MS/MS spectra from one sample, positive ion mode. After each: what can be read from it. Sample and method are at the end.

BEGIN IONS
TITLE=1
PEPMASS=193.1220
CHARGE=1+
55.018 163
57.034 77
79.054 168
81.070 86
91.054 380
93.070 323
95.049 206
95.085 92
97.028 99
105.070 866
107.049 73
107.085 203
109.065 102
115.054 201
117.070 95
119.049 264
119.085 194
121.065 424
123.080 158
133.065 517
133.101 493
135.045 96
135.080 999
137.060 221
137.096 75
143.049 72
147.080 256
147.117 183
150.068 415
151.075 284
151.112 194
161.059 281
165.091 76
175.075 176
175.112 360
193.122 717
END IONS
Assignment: Assigned ions: 175.112 C12H15O+, 135.080 C9H11O+, 133.065 C9H9O+, 121.065 C8H9O+, 105.070 C8H9+, 91.054 C7H7+. Composition C12H17O2+; not identified further. (p = 1.00). Elutes at 2.2 min.

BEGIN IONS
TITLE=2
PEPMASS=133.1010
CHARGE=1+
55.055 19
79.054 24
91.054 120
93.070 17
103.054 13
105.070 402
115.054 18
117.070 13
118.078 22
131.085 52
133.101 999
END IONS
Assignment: Fragment formulas: 105.070 C8H9+, 91.054 C7H7+, 79.054 C6H7+, 55.055 C4H7+. Composition C10H13+; not identified further. Likely class: Benzene and substituted derivatives. (p = 1.00). Elutes at 2.3 min.

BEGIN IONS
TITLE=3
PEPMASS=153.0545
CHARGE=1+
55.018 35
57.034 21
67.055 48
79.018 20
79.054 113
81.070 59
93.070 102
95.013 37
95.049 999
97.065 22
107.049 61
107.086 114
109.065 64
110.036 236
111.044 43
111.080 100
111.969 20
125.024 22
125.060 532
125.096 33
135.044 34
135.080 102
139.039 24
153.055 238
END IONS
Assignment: Peaks explained: 125.060 C7H9O2+, 95.049 C6H7O+. Composition C8H9O3+; not identified further. Possibly formed in the source. (p = 1.00). Elutes at 2.2 min.

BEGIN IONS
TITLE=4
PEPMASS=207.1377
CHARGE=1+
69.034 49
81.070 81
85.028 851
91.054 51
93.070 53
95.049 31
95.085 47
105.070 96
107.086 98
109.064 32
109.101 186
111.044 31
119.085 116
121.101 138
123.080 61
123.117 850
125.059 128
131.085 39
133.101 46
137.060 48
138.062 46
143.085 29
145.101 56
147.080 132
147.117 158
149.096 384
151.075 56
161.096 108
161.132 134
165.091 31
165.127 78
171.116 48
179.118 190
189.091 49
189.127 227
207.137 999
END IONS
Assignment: Assigned ions: 189.127 C13H17O+, 149.096 C10H13O+, 147.117 C11H15+, 123.117 C9H15+, 109.101 C8H13+, 85.028 C4H5O2+. Composition C13H19O2+; not identified further. (p = 0.99). Elutes at 2.3 min.

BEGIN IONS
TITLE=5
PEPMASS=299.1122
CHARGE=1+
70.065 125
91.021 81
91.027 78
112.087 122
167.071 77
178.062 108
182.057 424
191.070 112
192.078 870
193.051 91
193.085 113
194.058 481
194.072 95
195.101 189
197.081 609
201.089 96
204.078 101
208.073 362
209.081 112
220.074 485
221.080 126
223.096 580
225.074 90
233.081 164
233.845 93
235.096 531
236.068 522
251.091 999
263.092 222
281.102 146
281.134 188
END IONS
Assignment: Main product ions: 251.091 C13H15O5+, 223.096 C12H15O4+, 197.081 C10H13O4+. Best formula C14H18O7 as [M+H]+; not identified further. Elutes at 2.2 min.

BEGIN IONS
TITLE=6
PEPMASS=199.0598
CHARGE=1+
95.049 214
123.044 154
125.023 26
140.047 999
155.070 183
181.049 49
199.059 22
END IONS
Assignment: Neutral losses: CO2 (carbon dioxide) to 155.070. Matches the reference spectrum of Syringic acid. Formula C9H10O5, ion [M+H]+, structure c1(OC)cc(C(=O)O)cc(OC)c1O. Elutes at 2.2 min.

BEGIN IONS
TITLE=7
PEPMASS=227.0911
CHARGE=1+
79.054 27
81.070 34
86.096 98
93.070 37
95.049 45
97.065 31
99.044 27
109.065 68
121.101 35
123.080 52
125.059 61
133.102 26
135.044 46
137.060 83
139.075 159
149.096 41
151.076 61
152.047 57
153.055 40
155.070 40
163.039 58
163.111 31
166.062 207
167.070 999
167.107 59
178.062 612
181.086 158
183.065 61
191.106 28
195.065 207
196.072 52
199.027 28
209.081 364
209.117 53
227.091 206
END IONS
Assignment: Main product ions: 209.081 C11H13O4+, 195.065 C10H11O4+, 167.070 C9H11O3+, 139.075 C8H11O2+. Likely formula C11H14O5 ([M+H]+, ion C11H15O5+). (p = 0.82). Elutes at 2.1 min.

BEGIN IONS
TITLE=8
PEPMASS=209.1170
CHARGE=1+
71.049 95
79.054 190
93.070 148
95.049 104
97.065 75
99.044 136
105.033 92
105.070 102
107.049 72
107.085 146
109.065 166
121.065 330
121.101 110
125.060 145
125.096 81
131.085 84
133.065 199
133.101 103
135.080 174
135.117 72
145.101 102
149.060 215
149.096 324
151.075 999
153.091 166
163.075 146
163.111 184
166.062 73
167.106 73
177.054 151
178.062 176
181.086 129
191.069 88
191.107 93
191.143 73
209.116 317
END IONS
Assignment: Peaks explained: 151.075 C9H11O2+, 149.096 C10H13O+, 121.065 C8H9O+. Composition C12H17O3+; not identified further. (p = 1.00). Elutes at 2.1 min.

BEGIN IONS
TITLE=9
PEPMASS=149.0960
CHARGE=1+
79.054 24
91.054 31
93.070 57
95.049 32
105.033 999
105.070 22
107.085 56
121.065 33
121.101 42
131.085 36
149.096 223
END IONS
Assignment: Assigned ions: 107.085 C8H11+, 105.033 C7H5O+, 93.070 C7H9+. Composition C10H13O+; not identified further. (p = 1.00). Elutes at 2.4 min.

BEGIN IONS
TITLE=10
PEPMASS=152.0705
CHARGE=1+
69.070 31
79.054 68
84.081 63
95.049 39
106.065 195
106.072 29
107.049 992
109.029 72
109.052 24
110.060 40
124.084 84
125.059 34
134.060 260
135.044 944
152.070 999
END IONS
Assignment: Fragment formulas: 135.044 C8H7O2+, 134.060 C8H8NO+, 109.029 C6H5O2+, 107.049 C7H7O+, 106.065 C7H8N+, 79.054 C6H7+. Composition C8H10NO2+; not identified further. (p = 1.00). Elutes at 2.1 min.
Candidates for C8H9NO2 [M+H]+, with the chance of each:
  2-Phenoxyacetamide, NC(=O)COc1ccccc1 (0.14)
  phenyl 2-aminoacetate, NCC(=O)Oc1ccccc1 (0.03)
  other (0.83)

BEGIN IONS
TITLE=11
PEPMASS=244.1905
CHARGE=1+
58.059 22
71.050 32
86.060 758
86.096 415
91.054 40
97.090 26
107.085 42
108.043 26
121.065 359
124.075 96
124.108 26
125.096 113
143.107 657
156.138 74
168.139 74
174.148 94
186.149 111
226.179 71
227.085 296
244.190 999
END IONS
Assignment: Assigned ions: 143.107 C8H15O2+, 121.065 C8H9O+, 86.096 C5H12N+, 86.060 C4H8NO+. Likely formula C13H25NO3 ([M+H]+, ion C13H26NO3+). (p = 0.80). Elutes at 2.3 min.

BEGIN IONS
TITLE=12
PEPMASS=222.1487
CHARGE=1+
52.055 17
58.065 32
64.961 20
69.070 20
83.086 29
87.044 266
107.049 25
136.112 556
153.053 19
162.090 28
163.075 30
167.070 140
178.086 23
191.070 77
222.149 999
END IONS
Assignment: Composition C13H20NO2+; not identified further. (p = 1.00). Elutes at 2.1 min.

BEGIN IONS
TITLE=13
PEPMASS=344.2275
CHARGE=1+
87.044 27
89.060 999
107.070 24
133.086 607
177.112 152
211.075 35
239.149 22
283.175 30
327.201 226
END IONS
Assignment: Fragments: 327.201 C14H31O8+, 177.112 C8H17O4+, 89.060 C4H9O2+. Best structure, with high confidence: heptaethylene glycol, OCCOCCOCCOCCOCCOCCOCCO (C14H30O8, [M+NH4]+). Likely class: Organooxygen compounds. (p = 0.96). Elutes at 2.3 min.
Candidates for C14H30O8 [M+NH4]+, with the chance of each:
  heptaethylene glycol, OCCOCCOCCOCCOCCOCCOCCO (0.96)
  other (0.04)

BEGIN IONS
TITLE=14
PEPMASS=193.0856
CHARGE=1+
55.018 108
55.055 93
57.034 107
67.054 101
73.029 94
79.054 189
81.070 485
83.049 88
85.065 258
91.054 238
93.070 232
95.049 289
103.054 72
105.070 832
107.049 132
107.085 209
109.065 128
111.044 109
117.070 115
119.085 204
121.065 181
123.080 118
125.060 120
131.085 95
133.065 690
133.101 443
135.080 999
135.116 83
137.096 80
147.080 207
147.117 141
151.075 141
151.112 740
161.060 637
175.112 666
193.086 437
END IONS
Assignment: Assigned ions: 161.060 C10H9O2+, 135.080 C9H11O+, 133.065 C9H9O+, 105.070 C8H9+. Composition C11H13O3+; not identified further. (p = 1.00). Elutes at 2.1 min.

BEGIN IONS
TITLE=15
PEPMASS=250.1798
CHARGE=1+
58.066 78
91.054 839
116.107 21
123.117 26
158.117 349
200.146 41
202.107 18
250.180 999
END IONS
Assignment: Main product ions: 158.117 C8H16NO2+, 91.054 C7H7+, 58.066 C3H8N+. Likely formula C15H24NO2 ([M]+, ion C15H24NO2+). (p = 0.90). Elutes at 2.3 min.
Candidates, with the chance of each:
  C[N+](C)(CCCCCC(=O)O)Cc1ccccc1 as [M]+ (in silico) (0.21)
  8-(benzylamino)octanoic acid, O=C(O)CCCCCCCNCc1ccccc1 as [M+H]+ (0.03)
  other (0.76)

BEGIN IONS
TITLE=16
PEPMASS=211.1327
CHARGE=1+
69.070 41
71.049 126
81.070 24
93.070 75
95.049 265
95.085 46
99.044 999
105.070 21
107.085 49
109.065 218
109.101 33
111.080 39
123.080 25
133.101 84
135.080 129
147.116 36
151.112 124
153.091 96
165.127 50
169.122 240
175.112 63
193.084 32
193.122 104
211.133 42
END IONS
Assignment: Main product ions: 169.122 C10H17O2+, 109.065 C7H9O+, 99.044 C5H7O2+, 95.049 C6H7O+. Composition C12H19O3+; not identified further. (p = 1.00). Elutes at 2.3 min.

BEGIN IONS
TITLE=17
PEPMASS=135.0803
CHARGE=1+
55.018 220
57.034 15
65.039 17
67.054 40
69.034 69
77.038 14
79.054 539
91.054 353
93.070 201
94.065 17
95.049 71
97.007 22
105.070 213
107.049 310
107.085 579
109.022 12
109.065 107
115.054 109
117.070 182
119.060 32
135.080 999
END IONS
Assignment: Assigned ions: 107.085 C8H11+, 79.054 C6H7+. Composition C9H11O+; not identified further. (p = 1.00). Elutes at 2.1 min.

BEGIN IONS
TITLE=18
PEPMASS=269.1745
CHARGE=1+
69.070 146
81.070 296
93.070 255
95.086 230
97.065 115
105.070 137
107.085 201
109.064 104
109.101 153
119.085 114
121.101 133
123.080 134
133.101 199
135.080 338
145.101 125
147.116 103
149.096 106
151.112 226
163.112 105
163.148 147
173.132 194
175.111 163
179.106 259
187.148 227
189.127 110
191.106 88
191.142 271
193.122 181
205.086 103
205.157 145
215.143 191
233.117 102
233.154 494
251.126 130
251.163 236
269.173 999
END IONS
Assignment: Fragments: 233.154 C15H21O2+, 135.080 C9H11O+, 81.070 C6H9+. Likely formula C15H24O4 ([M+H]+, ion C15H25O4+). (p = 0.86). Elutes at 2.4 min.
Candidates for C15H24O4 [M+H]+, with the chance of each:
  Deoxydihydro-artemisinin, CC1CCC2C(C)C(O)OC3OC4(C)CCC1C32O4 (0.10)
  CC1CCC2C(C)COC3OC4(C)CCC1C32OO4 (0.03)
  other (0.87)

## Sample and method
Source given for the study: environmental samples
Instrument: Q Exactive
Method: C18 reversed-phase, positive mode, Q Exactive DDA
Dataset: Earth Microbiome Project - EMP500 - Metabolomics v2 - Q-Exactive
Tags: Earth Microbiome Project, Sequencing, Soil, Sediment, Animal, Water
